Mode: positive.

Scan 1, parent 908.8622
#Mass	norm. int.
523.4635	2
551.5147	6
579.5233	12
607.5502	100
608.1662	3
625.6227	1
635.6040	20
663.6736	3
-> The ion is C57H114NO6+. Class: Glycerolipids. Estimated probability 1.00. Observed at 1804 s.

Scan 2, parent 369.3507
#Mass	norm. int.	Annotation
95.0853	5	C7H11+
109.1010	6	C8H13+
135.1169	11	C10H15+
147.1169	13	C11H15+
149.1324	6	C11H17+
161.1325	14	C12H17+
175.1481	7	C13H19+
189.1638	5	C14H21+
215.1795	6	C16H23+
233.2264	5	C17H29+
243.2107	6	C18H27+
257.2263	5	C19H29+
259.2421	6	C19H31+
369.3516	100	precursor
-> The ion is C27H45+. Class: Steroids and steroid derivatives. Estimated probability 1.00. Observed at 1787 s.

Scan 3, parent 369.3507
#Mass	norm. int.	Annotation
95.0853	5	C7H11+
109.1011	6	C8H13+
135.1169	11	C10H15+
147.1169	13	C11H15+
149.1325	7	C11H17+
161.1325	15	C12H17+
175.1481	7	C13H19+
189.1639	5	C14H21+
203.1796	5	C15H23+
215.1795	6	C16H23+
243.2108	7	C18H27+
257.2264	5	C19H29+
259.2422	6	C19H31+
369.3517	100	precursor
-> The ion is C27H45+. Class: Steroids and steroid derivatives. Estimated probability 1.00. Observed at 1774 s.

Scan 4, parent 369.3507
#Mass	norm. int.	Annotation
95.0852	5	C7H11+
109.1011	6	C8H13+
135.1169	11	C10H15+
147.1169	14	C11H15+
149.1324	7	C11H17+
161.1325	15	C12H17+
175.1481	8	C13H19+
189.1639	5	C14H21+
203.1795	5	C15H23+
215.1795	5	C16H23+
243.2106	6	C18H27+
257.2264	5	C19H29+
259.2421	5	C19H31+
369.3516	100	precursor
-> The ion is C27H45+. Class: Steroids and steroid derivatives. Estimated probability 1.00. Observed at 1799 s.

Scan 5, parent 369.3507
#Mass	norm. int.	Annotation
109.1011	6	C8H13+
135.1169	10	C10H15+
147.1169	12	C11H15+
149.1325	6	C11H17+
161.1325	14	C12H17+
175.1481	7	C13H19+
189.1639	5	C14H21+
203.1796	5	C15H23+
215.1794	5	C16H23+
243.2106	5	C18H27+
257.2263	4	C19H29+
259.2421	6	C19H31+
287.2732	4	C21H35+ loss of C6H10
369.3516	100	precursor
-> The ion is C27H45+. Class: Steroids and steroid derivatives. Estimated probability 1.00. Observed at 1816 s.

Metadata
Organism or sample type: Homo sapiens
Sample: extract: modified Folch chloroform/methanol; method: LC-MS positive mode, Orbitrap Velos, CSH column; material: plasma
Data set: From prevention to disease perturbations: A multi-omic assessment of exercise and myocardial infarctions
